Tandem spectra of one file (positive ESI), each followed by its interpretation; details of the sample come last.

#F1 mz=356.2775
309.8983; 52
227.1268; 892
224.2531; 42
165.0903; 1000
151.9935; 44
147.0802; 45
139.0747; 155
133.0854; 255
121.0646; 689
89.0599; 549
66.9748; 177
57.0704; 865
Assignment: The ion is C20H38NO4+. RT = 20.6 min.
Annotated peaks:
57.0704 C4H9+
121.0646 C8H9O+
139.0747 C8H11O2+
147.0802 C10H11O+
165.0903 C10H13O2+
227.1268 C12H19O4+

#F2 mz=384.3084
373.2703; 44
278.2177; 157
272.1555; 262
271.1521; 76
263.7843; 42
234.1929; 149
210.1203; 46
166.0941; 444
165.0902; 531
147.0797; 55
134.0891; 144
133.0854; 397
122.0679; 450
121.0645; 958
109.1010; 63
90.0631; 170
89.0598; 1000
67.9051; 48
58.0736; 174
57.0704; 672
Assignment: C22H42NO4+; most likely C22H38O4 as [M+NH4]+. No structure assigned. RT = 20.6 min.
Annotated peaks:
57.0704 C4H9+
109.1010 C8H13+
121.0645 C8H9O+
147.0797 C10H11O+
165.0902 C10H13O2+

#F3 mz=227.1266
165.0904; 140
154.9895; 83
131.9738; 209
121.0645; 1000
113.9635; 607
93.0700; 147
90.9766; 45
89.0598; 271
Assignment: C12H19O4+; most likely C12H18O4 as [M+H]+. No structure assigned. RT = 20.6 min.
Chance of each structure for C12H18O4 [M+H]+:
52% 2-[2-(2-phenoxyethoxy)ethoxy]ethanol, OCCOCCOCCOc1ccccc1
48% other
Annotated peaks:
89.0598 C4H9O2+
93.0700 C7H9+
121.0645 C8H9O+
165.0904 C10H13O2+ (loss of C2H6O2)

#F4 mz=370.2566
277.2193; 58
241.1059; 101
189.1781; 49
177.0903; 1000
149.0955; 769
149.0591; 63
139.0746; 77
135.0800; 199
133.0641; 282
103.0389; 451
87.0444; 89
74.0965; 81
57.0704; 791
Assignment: The ion is C20H36NO5+. RT = 20.7 min.
Annotated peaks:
57.0704 C4H9+
87.0444 C4H7O2+
103.0389 C4H7O3+
133.0641 C9H9O+
135.0800 C9H11O+
139.0746 C8H11O2+
149.0591 C9H9O2+
149.0955 C10H13O+
177.0903 C11H13O2+
241.1059 C12H17O5+

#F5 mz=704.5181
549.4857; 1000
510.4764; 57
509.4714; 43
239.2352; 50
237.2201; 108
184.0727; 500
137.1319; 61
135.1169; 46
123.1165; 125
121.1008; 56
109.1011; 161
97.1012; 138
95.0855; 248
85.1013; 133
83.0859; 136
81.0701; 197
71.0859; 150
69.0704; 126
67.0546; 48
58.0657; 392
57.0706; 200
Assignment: [M+H]+ of PC 30:1, C38H74NO8P (rule-based lipid annotation). Only the total of carbons and double bonds is known. RT = 20.7 min.
Annotated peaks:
57.0706 C4H9+
58.0657 C3H8N+
67.0546 C5H7+
69.0704 C5H9+
71.0859 C5H11+
81.0701 C6H9+
83.0859 C6H11+
85.1013 C6H13+
95.0855 C7H11+
97.1012 C7H13+
109.1011 C8H13+
121.1008 C9H13+
123.1165 C9H15+
135.1169 C10H15+
137.1319 C10H17+
184.0727 C5H15NO4P+
237.2201 C16H29O+
509.4714 C36H61O+
549.4857 C35H65O4+

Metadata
Sample origin: Olleya algicola
Instrument: Q Exactive Plus
Preparation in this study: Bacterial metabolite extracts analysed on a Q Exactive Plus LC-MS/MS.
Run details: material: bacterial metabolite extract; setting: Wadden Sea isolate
Title: microbeMASST submission MPI Bremen
Accession: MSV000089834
